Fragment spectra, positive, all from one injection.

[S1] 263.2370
Minor (0-15%)	57.0707 [C4H9+],69.0706 [C5H9+ loss of C13H22O],71.0865 [C5H11+ loss of C13H20O],71.9968,91.0549 [C7H7+ loss of C11H24O],93.0706 [C7H9+ loss of C11H22O],97.0658 [C6H9O+ loss of C12H22],97.1019 [C7H13+ loss of C11H18O],105.0703 [C8H9+ loss of C10H22O],107.0858 [C8H11+ loss of C10H20O],119.0859 [C9H11+ loss of C9H20O],121.1019 [C9H13+ loss of C9H18O],133.1012 [C10H13+ loss of C8H18O],135.1167 [C10H15+ loss of C8H16O],147.1164 [C11H15+ loss of C7H16O],149.1328 [C11H17+ loss of C7H14O],160.8203,161.9849,163.1483 [C12H19+ loss of C6H12O],165.1641 [C12H21+ loss of C6H10O],175.1489 [C13H19+ loss of C5H12O]
Intermediate (15-50%)	67.0549 [C5H7+ loss of C13H24O],95.0861 [C7H11+ loss of C11H20O],109.1014 [C8H13+ loss of C10H18O],123.1170 [C9H15+ loss of C9H16O],161.1325 [C12H17+ loss of C6H14O],245.2263 [C18H29+ loss of H2O]
Dominant (50-100%)	81.0704 [C6H9+ loss of C12H22O],263.2371 [C18H31O+ (precursor)]
Annotation?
Composition C18H31O+; not identified further. Class: Fatty Acyls. Estimated probability 1.00. It comes off at 5.6 min.

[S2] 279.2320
Minor (0-15%)	55.0550 [C4H7+],69.0705 [C5H9+],79.0548,83.0860 [C6H11+ loss of C12H20O2],93.0705 [C7H9+ loss of C11H22O2],97.1017,107.0859 [C8H11+ loss of C10H20O2],119.0858 [C9H11+ loss of C9H20O2],121.1013 [C9H13+ loss of C9H18O2],131.0858,133.1012 [C10H13+ loss of C8H18O2],135.1169 [C10H15+ loss of C8H16O2],147.1170 [C11H15+ loss of C7H16O2],149.0235,149.0960,149.1317,151.1484 [C11H19+ loss of C7H12O2],159.1167,161.1326 [C12H17+ loss of C6H14O2],173.1326,177.1282,187.1478,209.1541 [C13H21O2+ loss of C5H10],223.1692,261.2215 [C18H29O+ loss of H2O]
Intermediate (15-50%)	123.1171 [C9H15+ loss of C9H16O2],137.1325 [C10H17+ loss of C8H14O2]
Dominant (50-100%)	67.0550 [C5H7+],81.0705 [C6H9+ loss of C12H22O2],95.0861 [C7H11+ loss of C11H20O2],109.1016 [C8H13+ loss of C10H18O2],279.2320 [C18H31O2+ (precursor)]
Identity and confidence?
Composition C18H31O2+; not identified further. Class: Fatty Acyls. Estimated probability 1.00. It comes off at 6.2 min.

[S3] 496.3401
Minor (0-15%)	60.0814 [C3H10N+],86.0970 [C5H12N+],125.0004,478.3305
Intermediate (15-50%)	496.3404 [C24H51NO7P+ (precursor)]
Dominant (50-100%)	104.1074 [C5H14NO+],184.0733 [C5H15NO4P+]
Identity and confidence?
[M+H]+ of LPC 16:0, C24H50NO7P (rule-based lipid annotation). It comes off at 5.7 min.

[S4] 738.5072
Minor (0-15%)	55.0550 [C4H7+],57.0706 [C4H9+],69.0705 [C5H9+],91.0547 [C7H7+],91.9242,104.1073,105.0706 [C8H9+],123.1168 [C9H15+],131.0856 [C10H11+],133.1015 [C10H13+],149.1329 [C11H17+],159.1176 [C12H15+],161.1333 [C12H17+],215.9137,263.2373 [C18H31O+],285.1717 [C15H25O5+],306.2793 [C20H36NO+],589.4819,694.1778
Intermediate (15-50%)	79.0549 [C6H7+],83.0861 [C6H11+],93.0703 [C7H9+],107.0859 [C8H11+],109.1017 [C8H13+],119.0860 [C9H11+],121.1016 [C9H13+],135.1172 [C10H15+]
Dominant (50-100%)	67.0550 [C5H7+],81.0705 [C6H9+],95.0861 [C7H11+],597.4869
Best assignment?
Level 3: PE 36:5 | C41H72NO8P | [M+H]+. It comes off at 5.4 min.

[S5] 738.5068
Minor (0-15%)	55.0549 [C4H7+],57.0705 [C4H9+],83.0862 [C6H11+],97.1016 [C7H13+],105.0703 [C8H9+],123.1171 [C9H15+],131.0859 [C10H11+],133.1016 [C10H13+],137.1321 [C10H17+],145.1016 [C11H13+],147.1168 [C11H15+],149.1328 [C11H17+],161.1323 [C12H17+],163.1478 [C12H19+],173.1329 [C13H17+],194.8314,263.2369 [C18H31O+],287.0119 [C14H8O5P+],304.2633,335.2582 [C21H35O3+],337.2736 [C21H37O3+],435.8664,663.1391
Intermediate (15-50%)	69.0706 [C5H9+],79.0549 [C6H7+],91.0546 [C7H7+],93.0704 [C7H9+],107.0859 [C8H11+],109.1015 [C8H13+],119.0859 [C9H11+],121.1014 [C9H13+],135.1172 [C10H15+]
Dominant (50-100%)	67.0550 [C5H7+],81.0705 [C6H9+],95.0861 [C7H11+],597.4881
Best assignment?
Lipid: PE 36:5 (C41H72NO8P, [M+H]+). Sum composition; the individual chains are not resolved. It comes off at 6.2 min.

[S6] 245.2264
Minor (0-15%)	57.0707 [C4H9+ loss of C14H20],67.0549 [C5H7+ loss of C13H22],69.0707 [C5H9+ loss of C13H20],79.0547 [C6H7+ loss of C12H22],81.0705 [C6H9+ loss of C12H20],91.0549 [C7H7+ loss of C11H22],93.0703 [C7H9+ loss of C11H20],95.0862 [C7H11+ loss of C11H18],105.0702 [C8H9+ loss of C10H20],107.0860 [C8H11+ loss of C10H18],109.1014 [C8H13+ loss of C10H16],121.1016 [C9H13+ loss of C9H16],135.1169 [C10H15+ loss of C8H14],135.9707,137.1328 [C10H17+ loss of C8H12],149.1328 [C11H17+ loss of C7H12],163.1481 [C12H19+ loss of C6H10],177.1636 [C13H21+ loss of C5H8],189.1641 [C14H21+ loss of C4H8],217.1944
Intermediate (15-50%)	119.0857 [C9H11+ loss of C9H18],133.1016 [C10H13+ loss of C8H16],147.1167 [C11H15+ loss of C7H14],161.1328 [C12H17+ loss of C6H12],175.1480 [C13H19+ loss of C5H10]
Dominant (50-100%)	245.2265 [C18H29+ (precursor)]
Best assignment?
Composition C18H29+; not identified further. Estimated probability 1.00. It comes off at 6.0 min.

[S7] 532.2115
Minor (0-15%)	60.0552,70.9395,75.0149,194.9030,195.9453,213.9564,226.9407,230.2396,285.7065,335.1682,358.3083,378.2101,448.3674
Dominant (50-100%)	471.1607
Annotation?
Unknown. It comes off at 5.0 min.

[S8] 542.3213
Minor (0-15%)	54.0065,86.0974 [C5H12N+],92.9217,334.9132,337.2738 [C21H37O3+],419.6791
Intermediate (15-50%)	146.9823 [C2H5NaO4P+],483.2476
Dominant (50-100%)	104.1074 [C5H14NO+]
Best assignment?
C26H50NNaO7P+; most likely C26H50NO7P as [M+Na]+. No structure assigned. Class: Glycerophospholipids. Estimated probability 0.99. It comes off at 5.2 min.

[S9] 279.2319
Minor (0-15%)	55.0550 [C4H7+],69.0707 [C5H9+],79.0551 [C6H7+],83.0860 [C6H11+ loss of C12H20O2],91.0546 [C7H7+ loss of C11H24O2],97.1015 [C7H13+ loss of C11H18O2],105.0701 [C8H9+ loss of C10H22O2],119.0858 [C9H11+ loss of C9H20O2],131.0859 [C10H11+ loss of C8H20O2],133.1013 [C10H13+ loss of C8H18O2],149.0234,149.1327 [C11H17+ loss of C7H14O2],151.1482 [C11H19+ loss of C7H12O2],153.1278 [C10H17O+ loss of C8H14O],163.1118 [C11H15O+ loss of C7H16O],163.1484 [C12H19+ loss of C6H12O2],173.1322,181.1588 [C12H21O+ loss of C6H10O],243.2111 [C18H27+ loss of 2 H2O]
Intermediate (15-50%)	93.0704 [C7H9+ loss of C11H22O2],95.0497 [C6H7O+ loss of C12H24O],99.0809 [C6H11O+ loss of C12H20O],107.0862 [C8H11+ loss of C10H20O2],109.1016 [C8H13+ loss of C10H18O2],121.1012 [C9H13+ loss of C9H18O2],123.1172 [C9H15+ loss of C9H16O2],135.1167 [C10H15+ loss of C8H16O2],137.1329 [C10H17+ loss of C8H14O2],147.1169 [C11H15+ loss of C7H16O2],165.1273 [C11H17O+ loss of C7H14O],261.2210
Dominant (50-100%)	67.0550 [C5H7+],71.0862 [C5H11+],81.0705 [C6H9+ loss of C12H22O2],95.0861 [C7H11+ loss of C11H20O2],279.2319 [C18H31O2+ (precursor)]
What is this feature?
Composition C18H31O2+; not identified further. Estimated probability 1.00. It comes off at 5.8 min.

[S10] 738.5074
Minor (0-15%)	55.0552 [C4H7+],83.0501,83.0865 [C6H11+],91.0551 [C7H7+],97.1019 [C7H13+],111.0814,120.9669,123.1176 [C9H15+],124.9656,131.0862 [C10H11+],133.1012 [C10H13+],145.1015 [C11H13+],147.1176 [C11H15+],149.1328 [C11H17+],161.1335 [C12H17+],163.1483,261.2226,263.2369 [C18H31O+],304.2638 [C20H34NO+],306.2798 [C20H36NO+],335.2606,337.2756 [C21H37O3+]
Intermediate (15-50%)	69.0706 [C5H9+],79.0549 [C6H7+],93.0704 [C7H9+],105.0705 [C8H9+],107.0859 [C8H11+],109.1016 [C8H13+],119.0859 [C9H11+],121.1016 [C9H13+],135.1171 [C10H15+]
Dominant (50-100%)	67.0550 [C5H7+],81.0706 [C6H9+],95.0861 [C7H11+],597.4882
Which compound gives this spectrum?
Fragments are those of a phosphatidylethanolamine. Mass fits PE 36:5, C41H72NO8P, as [M+H]+. It comes off at 5.9 min.

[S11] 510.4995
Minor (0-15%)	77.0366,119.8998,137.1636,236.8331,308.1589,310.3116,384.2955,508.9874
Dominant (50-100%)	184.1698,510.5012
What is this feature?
No annotation. It comes off at 6.1 min.

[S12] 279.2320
Minor (0-15%)	55.0550 [C4H7+],69.0705 [C5H9+],79.0548 [C6H7+],83.0862 [C6H11+ loss of C12H20O2],93.0704 [C7H9+ loss of C11H22O2],95.0500 [C6H7O+ loss of C12H24O],97.1017 [C7H13+ loss of C11H18O2],107.0858 [C8H11+ loss of C10H20O2],111.0808 [C7H11O+ loss of C11H20O],121.1016 [C9H13+ loss of C9H18O2],123.0812 [C8H11O+ loss of C10H20O],123.1462,131.0859 [C10H11+ loss of C8H20O2],133.1015 [C10H13+ loss of C8H18O2],135.1170 [C10H15+ loss of C8H16O2],147.1170 [C11H15+ loss of C7H16O2],149.1322 [C11H17+ loss of C7H14O2],151.1487 [C11H19+ loss of C7H12O2],159.1168,163.1123 [C11H15O+ loss of C7H16O],173.1331,177.1261,195.1384 [C12H19O2+ loss of C6H12],209.1533,224.0067,243.2093,261.2228 [C18H29O+ loss of H2O]
Intermediate (15-50%)	109.1015 [C8H13+ loss of C10H18O2],123.1167 [C9H15+ loss of C9H16O2],137.1324 [C10H17+ loss of C8H14O2],149.0234,279.2315 [C18H31O2+ (precursor)]
Dominant (50-100%)	67.0550 [C5H7+],81.0705 [C6H9+ loss of C12H22O2],95.0861 [C7H11+ loss of C11H20O2]
Identity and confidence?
Composition C18H31O2+; not identified further. Class: Fatty Acyls. Estimated probability 1.00. It comes off at 5.5 min.

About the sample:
Organism listed for the study: Homo sapiens
MS platform: Q Exactive
Run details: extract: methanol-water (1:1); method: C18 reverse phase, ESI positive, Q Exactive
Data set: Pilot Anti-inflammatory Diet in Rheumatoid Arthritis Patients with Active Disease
